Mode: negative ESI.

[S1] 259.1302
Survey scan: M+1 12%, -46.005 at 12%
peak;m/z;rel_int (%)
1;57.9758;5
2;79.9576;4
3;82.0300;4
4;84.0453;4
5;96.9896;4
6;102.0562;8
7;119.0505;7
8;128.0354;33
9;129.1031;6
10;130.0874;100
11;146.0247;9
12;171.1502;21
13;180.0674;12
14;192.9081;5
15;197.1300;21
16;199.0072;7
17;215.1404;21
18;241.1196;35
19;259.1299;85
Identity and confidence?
Main product ions: 241.1196 C11H17N2O4-, 215.1404 C10H19N2O3-, 130.0874 C6H12NO2-, 128.0354 C5H6NO3-. The ion is C11H19N2O5-. (p = 1.00). Retention time: 1.5 min. Energy setting: 30.

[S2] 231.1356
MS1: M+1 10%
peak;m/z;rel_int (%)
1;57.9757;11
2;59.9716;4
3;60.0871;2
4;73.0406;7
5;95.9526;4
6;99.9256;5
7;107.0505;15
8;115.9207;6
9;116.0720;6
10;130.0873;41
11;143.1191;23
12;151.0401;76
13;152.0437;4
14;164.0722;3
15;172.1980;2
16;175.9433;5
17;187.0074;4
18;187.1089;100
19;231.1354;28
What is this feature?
Assigned ions: 187.1089 C8H15N2O3-, 143.1191 C7H15N2O-, 130.0873 C6H12NO2-, 116.0720 C5H10NO2-, 107.0505 C7H7O-, 73.0406 C2H5N2O-. C10H19N2O4-; most likely C10H20N2O4 as [M-H]-. No structure assigned. (p = 0.92). Retention time: 1.9 min. Energy setting: 30.
Chance of each structure for C10H20N2O4 [M-H]-: Threonylleucine, CC(C)CC(NC(=O)C(N)C(C)O)C(=O)O 0.30 | Thr-Ile, CCC(C)C(NC(=O)C(N)C(C)O)C(=O)O 0.20 | something else 0.50

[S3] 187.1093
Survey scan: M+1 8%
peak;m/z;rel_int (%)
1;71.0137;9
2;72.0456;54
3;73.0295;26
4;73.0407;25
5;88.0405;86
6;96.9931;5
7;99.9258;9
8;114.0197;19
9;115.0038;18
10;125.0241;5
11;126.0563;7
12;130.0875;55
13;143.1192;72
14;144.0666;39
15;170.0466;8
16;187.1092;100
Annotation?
Fragment formulas: 143.1192 C7H15N2O-, 130.0875 C6H12NO2-, 88.0405 C3H6NO2-, 72.0456 C3H6NO-. The ion is C8H15N2O3-. (p = 1.00). Retention time: 1.6 min. Energy setting: 30.

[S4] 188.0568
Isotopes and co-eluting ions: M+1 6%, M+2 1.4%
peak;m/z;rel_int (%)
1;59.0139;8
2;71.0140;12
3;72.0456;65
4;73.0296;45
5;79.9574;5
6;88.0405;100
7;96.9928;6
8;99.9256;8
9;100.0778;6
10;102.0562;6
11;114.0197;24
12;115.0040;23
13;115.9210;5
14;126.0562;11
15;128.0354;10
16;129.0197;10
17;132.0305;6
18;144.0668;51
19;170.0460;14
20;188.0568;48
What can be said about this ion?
Peaks explained: 144.0668 C6H10NO3-, 88.0405 C3H6NO2-, 72.0456 C3H6NO-. The ion is C7H10NO5-. (p = 1.00). Retention time: 1.6 min. Energy setting: 30.

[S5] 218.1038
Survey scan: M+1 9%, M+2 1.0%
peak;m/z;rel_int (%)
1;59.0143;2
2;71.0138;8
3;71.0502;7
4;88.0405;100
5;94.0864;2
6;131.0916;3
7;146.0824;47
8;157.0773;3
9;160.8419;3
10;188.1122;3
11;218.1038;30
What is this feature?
Main product ions: 146.0824 C6H12NO3-, 88.0405 C3H6NO2-. [M-H]-, C9H17NO5, CC(C)(CO)C(O)C(=O)NCCC(=O)O, pantothenic acid [level 2]. Retention time: 1.9 min. Energy setting: 30.

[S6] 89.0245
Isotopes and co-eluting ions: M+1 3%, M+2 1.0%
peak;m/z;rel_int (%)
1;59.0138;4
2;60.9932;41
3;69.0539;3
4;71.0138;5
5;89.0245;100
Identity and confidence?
Assigned ions: 71.0138 C3H3O2-, 60.9932 CHO3-, 59.0138 C2H3O2-. C3H5O3-; most likely C3H6O3 as [M-H]-. No structure assigned. (p = 0.97). Retention time: 1.7 min. Energy setting: 30.
Chance of each structure for C3H6O3 [M-H]-: Lactic acid, CC(O)C(=O)O 0.18 | Dihydroxyacetone, O=C(CO)CO 0.14 | oxetane-2,2-diol, OC1(O)CCO1 0.09 | 3-hydroxypropionic acid, O=C(O)CCO 0.07 | prop-2-ene-1,1,1-triol, C=CC(O)(O)O 0.06 | something else 0.46

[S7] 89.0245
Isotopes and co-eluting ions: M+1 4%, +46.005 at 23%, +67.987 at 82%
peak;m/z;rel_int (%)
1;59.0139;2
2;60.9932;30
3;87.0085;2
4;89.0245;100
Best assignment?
Fragment formulas: 60.9932 CHO3-, 59.0139 C2H3O2-. The ion is C3H5O3-. Possibly formed in the source. (p = 1.00). Retention time: 1.4 min. Energy setting: 30.

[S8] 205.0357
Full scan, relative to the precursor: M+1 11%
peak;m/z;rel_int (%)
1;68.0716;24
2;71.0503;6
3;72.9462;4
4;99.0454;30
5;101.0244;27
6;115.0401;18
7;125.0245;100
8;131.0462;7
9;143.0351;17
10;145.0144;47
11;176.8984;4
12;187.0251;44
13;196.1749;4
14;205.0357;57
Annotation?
Peaks explained: 187.0251 C7H7O6-, 145.0144 C5H5O5-, 125.0245 C6H5O3-, 115.0401 C5H7O3-, 101.0244 C4H5O3-, 99.0454 C5H7O2-. The ion is C7H9O7-. (p = 1.00). Retention time: 1.3 min. Energy setting: 30.

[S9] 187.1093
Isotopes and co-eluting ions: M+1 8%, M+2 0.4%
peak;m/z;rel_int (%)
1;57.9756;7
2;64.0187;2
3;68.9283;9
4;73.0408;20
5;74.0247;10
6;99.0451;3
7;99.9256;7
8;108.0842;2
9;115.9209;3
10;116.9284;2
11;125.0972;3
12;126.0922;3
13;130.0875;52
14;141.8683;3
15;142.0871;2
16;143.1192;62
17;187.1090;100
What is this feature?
Level 2: Gly-Leu | C8H16N2O3 | [M-H]- | CC(C)CC(N=C(O)CN)C(=O)O The isomer Gly-Ile (CCC(C)C(NC(=O)CN)C(=O)O) fits about as well. Retention time: 2.1 min. Energy setting: 30.

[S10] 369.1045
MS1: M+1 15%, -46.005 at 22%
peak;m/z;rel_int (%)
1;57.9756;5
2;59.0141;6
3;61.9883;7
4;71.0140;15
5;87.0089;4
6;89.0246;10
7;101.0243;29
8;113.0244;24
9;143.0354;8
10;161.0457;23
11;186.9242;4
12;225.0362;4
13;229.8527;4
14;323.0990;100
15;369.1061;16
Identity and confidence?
Main product ions: 323.0990 C12H19O10-, 113.0244 C5H5O3-, 101.0243 C4H5O3-. Level 3: related to the [M+HCOO]- ion of Trehalose, OCC1OC(OC2OC(CO)C(O)C(O)C2O)C(O)C(O)C1O, with -H2O (-18.0106 Da). Ion formula C13H21O12-. Treat the relationship as a lead only. Retention time: 1.4 min. Energy setting: 30.

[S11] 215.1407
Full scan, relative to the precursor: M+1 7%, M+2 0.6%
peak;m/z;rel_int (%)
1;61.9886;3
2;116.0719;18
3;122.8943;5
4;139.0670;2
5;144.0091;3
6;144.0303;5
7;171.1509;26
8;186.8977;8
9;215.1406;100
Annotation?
Fragment formulas: 171.1509 C9H19N2O-, 116.0719 C5H10NO2-. The ion is C10H19N2O3-. Class: Carboxylic acids and derivatives. (p = 1.00). Retention time: 2.0 min. Energy setting: 30.

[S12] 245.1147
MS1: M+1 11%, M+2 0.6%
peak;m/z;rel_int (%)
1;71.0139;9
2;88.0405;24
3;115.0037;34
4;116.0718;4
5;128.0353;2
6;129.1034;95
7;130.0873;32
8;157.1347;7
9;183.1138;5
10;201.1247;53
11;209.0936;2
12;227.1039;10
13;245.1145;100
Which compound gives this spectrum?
Main product ions: 201.1247 C9H17N2O3-, 129.1034 C6H13N2O-, 115.0037 C4H3O4-. The ion is C10H17N2O5-. (p = 1.00). Retention time: 1.3 min. Energy setting: 30.

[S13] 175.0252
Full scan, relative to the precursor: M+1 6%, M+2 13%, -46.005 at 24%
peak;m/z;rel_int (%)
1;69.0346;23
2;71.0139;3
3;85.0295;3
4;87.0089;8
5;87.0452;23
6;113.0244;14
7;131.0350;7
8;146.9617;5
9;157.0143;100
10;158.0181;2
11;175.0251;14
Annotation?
Neutral losses: H2O (water) to 157.0143. Putatively Tricarballylic acid (C6H8O6, [M-H]-): O=C(O)CC(CC(=O)O)C(=O)O. Retention time: 1.6 min. Energy setting: 30.

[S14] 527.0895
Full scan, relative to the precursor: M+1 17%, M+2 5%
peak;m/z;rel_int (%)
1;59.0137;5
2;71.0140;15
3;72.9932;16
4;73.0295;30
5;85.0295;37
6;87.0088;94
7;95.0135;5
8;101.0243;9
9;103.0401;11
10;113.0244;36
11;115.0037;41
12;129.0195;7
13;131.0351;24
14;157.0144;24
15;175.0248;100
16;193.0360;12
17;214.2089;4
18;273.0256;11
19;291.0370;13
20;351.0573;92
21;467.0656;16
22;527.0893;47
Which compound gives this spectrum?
Assigned ions: 175.0248 C6H7O6-, 87.0088 C3H3O3-. The ion is C18H23O18-. (p = 1.00). Retention time: 1.0 min. Energy setting: 30.

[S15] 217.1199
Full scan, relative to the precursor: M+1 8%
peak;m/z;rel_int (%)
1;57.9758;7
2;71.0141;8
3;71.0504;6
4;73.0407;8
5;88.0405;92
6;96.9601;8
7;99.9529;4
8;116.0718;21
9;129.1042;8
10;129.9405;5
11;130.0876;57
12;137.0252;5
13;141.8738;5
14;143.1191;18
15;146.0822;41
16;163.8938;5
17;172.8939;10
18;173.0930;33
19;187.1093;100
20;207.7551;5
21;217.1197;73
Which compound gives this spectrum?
Fragment formulas: 187.1093 C8H15N2O3-, 173.0930 C7H13N2O3-, 146.0822 C6H12NO3-, 130.0876 C6H12NO2-, 116.0718 C5H10NO2-, 88.0405 C3H6NO2-. C9H17N2O4-; most likely C9H18N2O4 as [M-H]-. No structure assigned. (p = 0.96). Retention time: 1.8 min. Energy setting: 30.
Chance of each structure for C9H18N2O4 [M-H]-: Serylleucine, CC(C)CC(NC(=O)C(N)CO)C(=O)O 0.18 | Ser-Ile, CCC(C)C(NC(=O)C(N)CO)C(=O)O 0.11 | CCC(C)C(N)C(=O)OC(=O)C(N)CO 0.04 | something else 0.67

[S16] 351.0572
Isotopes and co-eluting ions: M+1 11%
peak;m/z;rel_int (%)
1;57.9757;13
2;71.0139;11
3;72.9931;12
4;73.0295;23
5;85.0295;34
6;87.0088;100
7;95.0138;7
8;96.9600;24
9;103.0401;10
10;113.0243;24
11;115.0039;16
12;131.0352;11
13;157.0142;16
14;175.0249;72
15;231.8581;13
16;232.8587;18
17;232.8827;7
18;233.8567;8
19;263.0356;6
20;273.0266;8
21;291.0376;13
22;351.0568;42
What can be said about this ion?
Assigned ions: 175.0249 C6H7O6-, 113.0243 C5H5O3-, 87.0088 C3H3O3-, 85.0295 C4H5O2-. The ion is C12H15O12-. (p = 1.00). Retention time: 1.0 min. Energy setting: 30.

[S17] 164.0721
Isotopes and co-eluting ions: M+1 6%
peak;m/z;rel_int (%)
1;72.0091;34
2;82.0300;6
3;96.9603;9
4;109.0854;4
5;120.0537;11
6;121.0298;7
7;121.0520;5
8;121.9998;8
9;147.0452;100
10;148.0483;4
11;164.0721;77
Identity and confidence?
Fragment formulas: 147.0452 C9H7O2-, 121.0298 C7H5O2-, 82.0300 C4H4NO-, 72.0091 C2H2NO2-. Phenylalanine, NC(Cc1ccccc1)C(=O)O or a close isomer (C9H11NO2, [M-H]-). Class: Carboxylic acids and derivatives. (p = 0.92). Retention time: 1.3 min. Energy setting: 30.
Chance of each structure for C9H11NO2 [M-H]-: Phenylalanine, NC(Cc1ccccc1)C(=O)O 0.50 | something else 0.50

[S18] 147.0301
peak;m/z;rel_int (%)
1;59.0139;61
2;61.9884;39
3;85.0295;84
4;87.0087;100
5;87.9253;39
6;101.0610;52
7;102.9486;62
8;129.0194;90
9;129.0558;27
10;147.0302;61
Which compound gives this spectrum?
Fragment formulas: 129.0194 C5H5O4-, 87.0087 C3H3O3-, 85.0295 C4H5O2-, 59.0139 C2H3O2-. The ion is C5H7O5-. (p = 1.00). Retention time: 1.5 min. Energy setting: 30.

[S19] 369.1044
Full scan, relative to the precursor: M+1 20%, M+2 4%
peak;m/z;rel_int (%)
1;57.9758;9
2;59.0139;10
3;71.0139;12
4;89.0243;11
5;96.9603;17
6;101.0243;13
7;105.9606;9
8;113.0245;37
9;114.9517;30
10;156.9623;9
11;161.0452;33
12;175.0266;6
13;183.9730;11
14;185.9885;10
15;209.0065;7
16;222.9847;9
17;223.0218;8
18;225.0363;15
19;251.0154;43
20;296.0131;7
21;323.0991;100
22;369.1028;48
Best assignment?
Peaks explained: 323.0991 C12H19O10-, 161.0452 C6H9O5-, 113.0245 C5H5O3-, 101.0243 C4H5O3-, 89.0243 C3H5O3-, 71.0139 C3H3O2-. The ion is C13H21O12-. (p = 0.94). Retention time: 1.1 min. Energy setting: 30.

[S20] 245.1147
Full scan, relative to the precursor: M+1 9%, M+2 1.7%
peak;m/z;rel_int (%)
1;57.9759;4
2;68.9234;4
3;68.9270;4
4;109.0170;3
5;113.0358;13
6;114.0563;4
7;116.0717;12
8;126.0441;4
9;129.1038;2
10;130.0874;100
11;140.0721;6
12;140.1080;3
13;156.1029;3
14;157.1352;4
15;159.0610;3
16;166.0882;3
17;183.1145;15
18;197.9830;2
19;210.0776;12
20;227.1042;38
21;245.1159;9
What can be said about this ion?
Main product ions: 227.1042 C10H15N2O4-, 183.1145 C9H15N2O2-, 130.0874 C6H12NO2-. C10H17N2O5-; most likely C10H18N2O5 as [M-H]-. No structure assigned. (p = 0.98). Retention time: 1.9 min. Energy setting: 30.
Chance of each structure for C10H18N2O5 [M-H]-: aspartylleucine, CC(C)CC(NC(=O)C(N)CC(=O)O)C(=O)O 0.16 | Asp-Ile, CCC(C)C(NC(=O)C(N)CC(=O)O)C(=O)O 0.14 | something else 0.70

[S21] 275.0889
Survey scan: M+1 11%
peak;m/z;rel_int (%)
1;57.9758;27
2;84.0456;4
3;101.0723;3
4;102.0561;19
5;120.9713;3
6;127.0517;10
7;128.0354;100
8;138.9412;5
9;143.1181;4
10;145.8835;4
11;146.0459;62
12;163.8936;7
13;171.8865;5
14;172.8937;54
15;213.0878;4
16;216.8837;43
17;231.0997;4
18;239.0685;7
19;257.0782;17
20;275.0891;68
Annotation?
Assigned ions: 146.0459 C5H8NO4-, 128.0354 C5H6NO3-, 102.0561 C4H8NO2-. The ion is C10H15N2O7-. (p = 1.00). Retention time: 1.2 min. Energy setting: 30.

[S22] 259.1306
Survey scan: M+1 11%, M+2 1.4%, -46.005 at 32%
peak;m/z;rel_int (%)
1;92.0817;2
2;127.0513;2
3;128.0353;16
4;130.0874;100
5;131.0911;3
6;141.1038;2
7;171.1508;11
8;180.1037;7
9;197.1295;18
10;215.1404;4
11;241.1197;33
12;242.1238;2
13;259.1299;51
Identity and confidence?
Main product ions: 241.1197 C11H17N2O4-, 197.1295 C10H17N2O2-, 130.0874 C6H12NO2-. The ion is C11H19N2O5-. (p = 1.00). Retention time: 2.0 min. Energy setting: 30.

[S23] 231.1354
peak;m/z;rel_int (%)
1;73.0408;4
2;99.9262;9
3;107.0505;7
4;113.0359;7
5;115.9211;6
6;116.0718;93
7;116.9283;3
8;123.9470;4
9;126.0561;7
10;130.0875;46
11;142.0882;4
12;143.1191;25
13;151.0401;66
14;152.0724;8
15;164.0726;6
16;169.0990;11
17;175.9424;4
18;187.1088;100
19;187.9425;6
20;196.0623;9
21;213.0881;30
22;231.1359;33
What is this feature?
Fragments: 187.1088 C8H15N2O3-, 143.1191 C7H15N2O-, 130.0875 C6H12NO2-, 116.0718 C5H10NO2-. C10H19N2O4-; most likely C10H20N2O4 as [M-H]-. No structure assigned. (p = 0.98). Retention time: 1.7 min. Energy setting: 30.

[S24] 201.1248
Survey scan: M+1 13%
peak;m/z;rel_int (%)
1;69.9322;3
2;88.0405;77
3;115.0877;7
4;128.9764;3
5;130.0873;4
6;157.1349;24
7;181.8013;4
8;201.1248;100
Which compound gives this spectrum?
Fragments: 157.1349 C8H17N2O-, 130.0873 C6H12NO2-, 115.0877 C5H11N2O-, 88.0405 C3H6NO2-. C9H17N2O3-; most likely C9H18N2O3 as [M-H]-. No structure assigned. (p = 0.86). Retention time: 1.6 min. Energy setting: 30.

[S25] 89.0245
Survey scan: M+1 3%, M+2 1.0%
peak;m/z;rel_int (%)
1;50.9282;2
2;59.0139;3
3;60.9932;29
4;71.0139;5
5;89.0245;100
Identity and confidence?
Main product ions: 71.0139 C3H3O2-, 60.9932 CHO3-, 59.0139 C2H3O2-. C3H5O3-; most likely C3H6O3 as [M-H]-. No structure assigned. (p = 0.97). Retention time: 0.3 min. Energy setting: 30.
Chance of each structure for C3H6O3 [M-H]-: Lactic acid, CC(O)C(=O)O 0.18 | Dihydroxyacetone, O=C(CO)CO 0.14 | oxetane-2,2-diol, OC1(O)CCO1 0.09 | 3-hydroxypropionic acid, O=C(O)CCO 0.07 | prop-2-ene-1,1,1-triol, C=CC(O)(O)O 0.06 | something else 0.46

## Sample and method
MS platform: Thermo Scientific Q Exactive Plus
